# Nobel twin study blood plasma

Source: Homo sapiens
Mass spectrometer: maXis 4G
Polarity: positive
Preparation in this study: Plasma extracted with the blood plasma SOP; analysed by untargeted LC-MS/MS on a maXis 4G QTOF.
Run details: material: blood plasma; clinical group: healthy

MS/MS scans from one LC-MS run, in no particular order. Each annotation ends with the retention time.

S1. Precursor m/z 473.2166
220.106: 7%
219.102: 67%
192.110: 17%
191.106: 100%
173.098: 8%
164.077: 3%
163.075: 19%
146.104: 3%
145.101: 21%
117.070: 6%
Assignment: Ion formula C26H33O8+; adduct and structure open. Likely class: Phenylpropanoic acids. RT = 4.3 min.
Peak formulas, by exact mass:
219.102: C13H15O3+
191.106: C12H15O2+
163.075: C10H11O2+
145.101: C11H13+
117.070: C9H9+

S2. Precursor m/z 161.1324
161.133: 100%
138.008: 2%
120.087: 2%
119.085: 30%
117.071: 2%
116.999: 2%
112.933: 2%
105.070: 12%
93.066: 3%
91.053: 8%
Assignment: Ion formula C12H17+; adduct and structure open. Likely class: Benzene and substituted derivatives. RT = 6.9 min.
Peak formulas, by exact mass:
161.133: C12H17+ (precursor)
119.085: C9H11+ (loss of C3H6)
105.070: C8H9+ (loss of C4H8)
91.053: C7H7+ (loss of C5H10)
Possible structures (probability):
20% 1-[4-(2-methylpropyl)phenyl]ethan-1-ol, CC(C)Cc1ccc(C(C)O)cc1 as [M+H-H2O]+
3% 1-ethenyl-4-(2-methylpropyl)benzene, C=Cc1ccc(CC(C)C)cc1 as [M+H]+
77% other

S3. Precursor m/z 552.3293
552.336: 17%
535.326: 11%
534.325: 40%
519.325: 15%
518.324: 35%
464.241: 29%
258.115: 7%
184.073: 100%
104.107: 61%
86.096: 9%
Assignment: Likely formula C26H50NO9P ([M+H]+, ion C26H51NO9P+). Likely class: Glycerophospholipids. RT = 6.3 min.
Peak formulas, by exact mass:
464.241: C21H39NO8P+ (loss of C5H12O)
184.073: C5H15NO4P+
104.107: C5H14NO+
86.096: C5H12N+

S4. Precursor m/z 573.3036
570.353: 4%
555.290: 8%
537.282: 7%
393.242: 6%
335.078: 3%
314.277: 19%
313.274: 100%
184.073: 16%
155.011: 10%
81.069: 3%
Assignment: Lipid LPI 16:0 (C25H49O12P, [M+H]+); chains and positions are not fixed. RT = 7.7 min.
Peak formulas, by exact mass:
555.290: C25H48O11P+ (loss of H2O)
537.282: C25H46O10P+ (loss of 2 H2O)
313.274: C19H37O3+
184.073: C9H12O4+•
155.011: C3H8O5P+

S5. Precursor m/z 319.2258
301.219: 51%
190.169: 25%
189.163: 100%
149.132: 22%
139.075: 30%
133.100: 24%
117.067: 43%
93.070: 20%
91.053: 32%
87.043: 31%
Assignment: Ion formula C20H31O3+; adduct and structure open. RT = 6.6 min.
Peak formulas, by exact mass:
189.163: C14H21+
149.132: C11H17+
139.075: C8H11O2+
133.100: C10H13+
93.070: C7H9+
91.053: C7H7+

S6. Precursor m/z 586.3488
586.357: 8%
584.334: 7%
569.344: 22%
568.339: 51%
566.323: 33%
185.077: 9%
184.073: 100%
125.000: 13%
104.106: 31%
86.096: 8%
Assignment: Likely formula C30H52NO8P ([M+H]+, ion C30H53NO8P+). Likely class: Glycerophospholipids. RT = 6.5 min.
Peak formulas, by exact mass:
568.339: C30H51NO7P+ (loss of H2O)
184.073: C5H15NO4P+
125.000: C2H6O4P+
104.106: C5H14NO+
86.096: C5H12N+

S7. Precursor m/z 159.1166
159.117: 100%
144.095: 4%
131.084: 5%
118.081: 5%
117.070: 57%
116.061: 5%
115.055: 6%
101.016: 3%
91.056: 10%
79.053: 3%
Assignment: Ion formula C12H15+; adduct and structure open. Possibly formed in the source. RT = 4.2 min.
Peak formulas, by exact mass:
159.117: C12H15+ (precursor)
117.070: C9H9+ (loss of C3H6)
79.053: C6H7+ (loss of C6H8)

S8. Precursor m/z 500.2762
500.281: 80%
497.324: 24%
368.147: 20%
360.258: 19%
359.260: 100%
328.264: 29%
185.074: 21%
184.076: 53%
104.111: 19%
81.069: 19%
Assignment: Level 4: C25H43NO7P+. RT = 7.1 min.
Peak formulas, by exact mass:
500.281: C25H43NO7P+ (precursor)
81.069: C6H9+

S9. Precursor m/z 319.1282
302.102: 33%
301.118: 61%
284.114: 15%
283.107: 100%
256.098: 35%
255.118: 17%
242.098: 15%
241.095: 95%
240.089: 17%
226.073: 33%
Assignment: Likely formula C16H18N2O5 ([M+H]+, ion C16H19N2O5+). RT = 3.4 min.
Peak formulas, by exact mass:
302.102: C16H16NO5+ (loss of NH3)
301.118: C16H17N2O4+ (loss of H2O)
284.114: C16H16N2O3+•
283.107: C16H15N2O3+ (loss of 2 H2O)
240.089: C14H12N2O2+•
226.073: C13H10N2O2+•
Possible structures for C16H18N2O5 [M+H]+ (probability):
19% C=CC1=C(C)C(=O)NC1(O)C=C1NC(=O)C(CCC(=O)O)=C1C
8% C=CC1=C(C)C(=O)NC1=CC1(O)NC(=O)C(CCC(=O)O)=C1C
6% C=CC1=C(C)C(O)(C=C2NC(=O)C(CCC(=O)O)=C2C)NC1=O
67% other

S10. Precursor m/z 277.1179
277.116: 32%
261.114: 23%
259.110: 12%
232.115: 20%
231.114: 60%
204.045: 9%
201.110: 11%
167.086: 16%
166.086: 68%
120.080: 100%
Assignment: Likely formula C14H16N2O4 ([M+H]+, ion C14H17N2O4+). Likely class: Carboxylic acids and derivatives. RT = 3.0 min.
Peak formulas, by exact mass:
277.116: C14H17N2O4+ (precursor)
167.086: C13H11+
166.086: C9H12NO2+
120.080: C8H10N+

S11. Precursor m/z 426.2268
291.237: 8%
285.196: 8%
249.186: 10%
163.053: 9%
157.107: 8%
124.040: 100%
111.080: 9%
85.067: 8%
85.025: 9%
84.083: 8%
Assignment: Ion formula C25H32NO5+; adduct and structure open. RT = 5.6 min.
Peak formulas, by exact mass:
124.040: C6H6NO2+
111.080: C7H11O+
